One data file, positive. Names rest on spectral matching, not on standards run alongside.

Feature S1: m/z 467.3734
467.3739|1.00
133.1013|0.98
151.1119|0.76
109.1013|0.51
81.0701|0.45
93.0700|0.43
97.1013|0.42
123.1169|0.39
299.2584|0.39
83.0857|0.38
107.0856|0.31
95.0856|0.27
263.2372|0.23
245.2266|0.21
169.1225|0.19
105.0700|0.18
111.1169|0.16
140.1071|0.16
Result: Ion formula C28H51O5+; adduct and structure open. Observed at 686 s.
Peaks: m/z 81.0701 C6H9+; m/z 83.0857 C6H11+; m/z 93.0700 C7H9+; m/z 95.0856 C7H11+; m/z 97.1013 C7H13+; m/z 105.0700 C8H9+; m/z 107.0856 C8H11+; m/z 109.1013 C8H13+; m/z 111.1169 C8H15+; m/z 123.1169 C9H15+; m/z 133.1013 C10H13+; m/z 151.1119 C10H15O+; m/z 169.1225 C10H17O2+; m/z 245.2266 C18H29+; m/z 263.2372 C18H31O+; m/z 299.2584 C18H35O3+; m/z 467.3739 C28H51O5+ (precursor)

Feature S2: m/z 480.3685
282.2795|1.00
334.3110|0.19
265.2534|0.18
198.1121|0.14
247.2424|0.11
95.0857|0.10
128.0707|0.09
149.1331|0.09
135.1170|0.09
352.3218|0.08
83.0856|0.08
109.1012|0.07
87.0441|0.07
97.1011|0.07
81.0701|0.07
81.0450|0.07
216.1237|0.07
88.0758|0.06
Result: Best ion formula, uncertain: C28H50NO5+. Observed at 677 s.
Peaks: m/z 81.0701 C6H9+; m/z 83.0856 C6H11+; m/z 87.0441 C4H7O2+; m/z 88.0758 C4H10NO+; m/z 95.0857 C7H11+; m/z 97.1011 C7H13+; m/z 109.1012 C8H13+; m/z 128.0707 C6H10NO2+; m/z 135.1170 C10H15+; m/z 149.1331 C11H17+; m/z 198.1121 C10H16NO3+; m/z 216.1237 C10H18NO4+; m/z 247.2424 C18H31+; m/z 265.2534 C18H33O+; m/z 282.2795 C18H36NO+; m/z 334.3110 C22H40NO+; m/z 352.3218 C22H42NO2+

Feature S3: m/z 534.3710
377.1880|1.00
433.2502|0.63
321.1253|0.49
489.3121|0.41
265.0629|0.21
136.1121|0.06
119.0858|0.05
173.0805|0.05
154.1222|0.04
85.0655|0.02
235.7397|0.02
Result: Formula C31H52NO4P ([M+H]+), rings plus double bonds: 7. No structure assigned. Observed at 725 s.
Peaks: m/z 119.0858 C9H11+; m/z 136.1121 C9H14N+; m/z 265.0629 C13H14O4P+; m/z 321.1253 C17H22O4P+; m/z 377.1880 C21H30O4P+; m/z 433.2502 C25H38O4P+; m/z 489.3121 C29H46O4P+ (C2H7N lost)

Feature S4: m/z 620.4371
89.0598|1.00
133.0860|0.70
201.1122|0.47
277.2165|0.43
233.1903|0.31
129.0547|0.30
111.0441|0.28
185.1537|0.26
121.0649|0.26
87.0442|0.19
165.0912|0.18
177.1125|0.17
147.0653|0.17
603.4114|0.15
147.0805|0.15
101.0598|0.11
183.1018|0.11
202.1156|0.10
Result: Likely formula C32H58O10 ([M+NH4]+, ion C32H62NO10+). Observed at 628 s.
Peaks: m/z 87.0442 C4H7O2+; m/z 89.0598 C4H9O2+; m/z 101.0598 C5H9O2+; m/z 111.0441 C6H7O2+; m/z 121.0649 C8H9O+; m/z 133.0860 C6H13O3+; m/z 147.0653 C6H11O4+; m/z 147.0805 C10H11O+; m/z 165.0912 C10H13O2+; m/z 177.1125 C8H17O4+; m/z 183.1018 C10H15O3+; m/z 185.1537 C11H21O2+; m/z 201.1122 C10H17O4+; m/z 233.1903 C16H25O+; m/z 277.2165 C18H29O2+; m/z 603.4114 C32H59O10+ (NH3 lost)
Chance of each structure for C32H58O10 [M+NH4]+: Igepal CA, CC(C)(C)CC(C)(C)c1ccc(OCCOCCOCCOCCOCCOCCOCCOCCOCCO)cc1 48%; CCCCCCCCc1ccc(OCCOCCOCCOCCOCCOCCOCCOCCOCCO)cc1 10%; other 42%

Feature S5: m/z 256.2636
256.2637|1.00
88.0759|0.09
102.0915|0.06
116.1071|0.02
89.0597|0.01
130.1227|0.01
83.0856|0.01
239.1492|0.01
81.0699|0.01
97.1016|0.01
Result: [M+H]+ of C16H33NO. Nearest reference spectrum Palmitamide, CCCCCCCCCCCCCCCC(N)=O; the fit is partial, so an isomer is as likely. Chain, branch and double-bond positions are not determined. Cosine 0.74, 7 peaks. Observed at 674 s.
Peaks: m/z 81.0699 C6H9+; m/z 83.0856 C6H11+; m/z 88.0759 C4H10NO+; m/z 97.1016 C7H13+; m/z 102.0915 C5H12NO+; m/z 116.1071 C6H14NO+; m/z 130.1227 C7H16NO+; m/z 256.2637 C16H34NO+ (precursor)

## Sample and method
Source given for the study: environmental samples
Instrument: Q Exactive
Preparation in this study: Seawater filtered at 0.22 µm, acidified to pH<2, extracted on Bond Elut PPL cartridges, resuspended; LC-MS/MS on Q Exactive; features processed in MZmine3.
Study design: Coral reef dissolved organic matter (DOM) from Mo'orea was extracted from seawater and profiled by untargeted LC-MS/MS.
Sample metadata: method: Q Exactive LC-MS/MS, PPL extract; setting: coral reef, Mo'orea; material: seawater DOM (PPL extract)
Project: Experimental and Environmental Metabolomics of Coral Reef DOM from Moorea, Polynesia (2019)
